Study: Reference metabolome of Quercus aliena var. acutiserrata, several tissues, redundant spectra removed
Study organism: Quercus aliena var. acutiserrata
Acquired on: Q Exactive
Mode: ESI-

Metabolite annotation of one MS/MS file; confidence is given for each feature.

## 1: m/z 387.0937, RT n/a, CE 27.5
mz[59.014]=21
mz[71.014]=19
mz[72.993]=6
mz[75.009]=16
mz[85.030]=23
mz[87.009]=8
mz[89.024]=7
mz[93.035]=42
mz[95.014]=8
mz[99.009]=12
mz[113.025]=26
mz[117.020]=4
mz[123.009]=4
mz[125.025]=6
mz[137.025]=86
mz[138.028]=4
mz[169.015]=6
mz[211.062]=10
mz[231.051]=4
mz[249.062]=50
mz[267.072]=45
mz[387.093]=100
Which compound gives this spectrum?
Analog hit: 6-(3-benzoyloxy-2-hydroxypropoxy)-3,4,5-trihydroxyoxane-2-carboxylic acid | O=C(OCC(O)COC1OC(C(=O)O)C(O)C(O)C1O)c1ccccc1 | [M-H]- | delta +15.9949 | +O. (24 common, 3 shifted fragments) Likely C16H20O11, observed as [M-H]-. Likely change: an extra oxygen (hydroxylated or oxidized form). The scaffold is a hypothesis.

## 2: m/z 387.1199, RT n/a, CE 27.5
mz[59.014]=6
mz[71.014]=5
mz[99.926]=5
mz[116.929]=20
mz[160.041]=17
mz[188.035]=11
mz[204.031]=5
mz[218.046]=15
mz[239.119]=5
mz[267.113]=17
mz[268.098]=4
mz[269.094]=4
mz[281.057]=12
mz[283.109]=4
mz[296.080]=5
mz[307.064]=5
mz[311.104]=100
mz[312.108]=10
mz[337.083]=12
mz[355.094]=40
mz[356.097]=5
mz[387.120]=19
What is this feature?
C19H19N2O7-; most likely C19H20N2O7 as [M-H]-. No structure assigned. Confidence 0.96.

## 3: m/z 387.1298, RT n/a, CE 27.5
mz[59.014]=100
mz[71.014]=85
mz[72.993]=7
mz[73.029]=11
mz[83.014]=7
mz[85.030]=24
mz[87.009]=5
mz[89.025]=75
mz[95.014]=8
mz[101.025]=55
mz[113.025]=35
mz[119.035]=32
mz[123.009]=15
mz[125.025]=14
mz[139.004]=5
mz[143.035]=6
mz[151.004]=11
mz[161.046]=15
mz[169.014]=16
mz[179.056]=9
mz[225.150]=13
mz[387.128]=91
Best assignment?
The ion is C17H23O10-. Confidence 0.95.

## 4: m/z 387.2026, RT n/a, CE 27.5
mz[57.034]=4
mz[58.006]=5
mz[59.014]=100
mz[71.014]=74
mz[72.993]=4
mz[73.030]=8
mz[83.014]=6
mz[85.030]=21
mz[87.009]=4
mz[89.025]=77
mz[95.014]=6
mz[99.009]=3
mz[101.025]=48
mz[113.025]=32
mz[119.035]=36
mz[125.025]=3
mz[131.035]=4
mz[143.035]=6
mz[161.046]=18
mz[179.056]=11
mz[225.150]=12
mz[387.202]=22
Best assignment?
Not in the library, but it fragments like 2-(6-hydroxy-2,6-dimethylocta-2,7-dienoxy)-6-(hydroxymethyl)oxane-3,4,5-triol (C=CC(C)(O)CCC=C(C)COC1OC(CO)C(O)C(O)C1O) offset by +56.0262 = +C3H4O. (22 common, 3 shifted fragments) So [M-H]- of C19H32O8.

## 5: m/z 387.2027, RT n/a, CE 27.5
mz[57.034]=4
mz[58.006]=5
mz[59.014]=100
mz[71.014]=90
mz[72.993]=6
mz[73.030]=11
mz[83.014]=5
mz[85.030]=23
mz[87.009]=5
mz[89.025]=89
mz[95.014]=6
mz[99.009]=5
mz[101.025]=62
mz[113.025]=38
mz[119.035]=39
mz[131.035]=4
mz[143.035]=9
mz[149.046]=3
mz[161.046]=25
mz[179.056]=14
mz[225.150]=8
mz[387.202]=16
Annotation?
Main product ions: 89.025 C3H5O3-, 71.014 C3H3O2-, 59.014 C2H3O2-. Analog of 2-(6-hydroxy-2,6-dimethylocta-2,7-dienoxy)-6-(hydroxymethyl)oxane-3,4,5-triol (C=CC(C)(O)CCC=C(C)COC1OC(CO)C(O)C(O)C1O); mass difference +56.0262, +C3H4O. 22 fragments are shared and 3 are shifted. So [M-H]- of C19H32O8.

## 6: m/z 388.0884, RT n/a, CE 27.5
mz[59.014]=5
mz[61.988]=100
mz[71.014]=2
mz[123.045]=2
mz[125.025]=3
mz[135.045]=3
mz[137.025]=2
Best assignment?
Best ion formula, uncertain: C15H18NO11-. Confidence 0.59.

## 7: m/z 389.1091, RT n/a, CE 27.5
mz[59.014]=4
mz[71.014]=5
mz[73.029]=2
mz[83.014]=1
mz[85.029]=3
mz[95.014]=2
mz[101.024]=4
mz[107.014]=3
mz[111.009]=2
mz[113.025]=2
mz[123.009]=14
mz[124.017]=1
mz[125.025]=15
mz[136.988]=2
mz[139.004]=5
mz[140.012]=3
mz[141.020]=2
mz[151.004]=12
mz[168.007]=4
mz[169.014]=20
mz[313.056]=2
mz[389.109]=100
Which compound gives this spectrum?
C16H21O11-; most likely C16H22O11 as [M-H]-. No structure assigned. Confidence 1.00.
Ranked candidates for C16H22O11 [M-H]-: 14% CC(O)COC1OC(COC(=O)c2cc(O)c(O)c(O)c2)C(O)C(O)C1O | 5% CC(CO)OC1OC(COC(=O)c2cc(O)c(O)c(O)c2)C(O)C(O)C1O (in silico) | 81% not listed

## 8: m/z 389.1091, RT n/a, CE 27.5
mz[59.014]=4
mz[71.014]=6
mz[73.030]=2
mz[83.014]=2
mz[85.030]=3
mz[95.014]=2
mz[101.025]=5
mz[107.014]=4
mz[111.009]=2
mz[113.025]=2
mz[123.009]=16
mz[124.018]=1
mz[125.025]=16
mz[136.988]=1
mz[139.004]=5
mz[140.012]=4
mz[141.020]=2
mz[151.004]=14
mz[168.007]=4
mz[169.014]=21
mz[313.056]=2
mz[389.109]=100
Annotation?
C16H21O11-; most likely C16H22O11 as [M-H]-. No structure assigned. Confidence 1.00.
Ranked candidates for C16H22O11 [M-H]-: 14% CC(O)COC1OC(COC(=O)c2cc(O)c(O)c(O)c2)C(O)C(O)C1O | 5% CC(CO)OC1OC(COC(=O)c2cc(O)c(O)c(O)c2)C(O)C(O)C1O (in silico) | 81% not listed
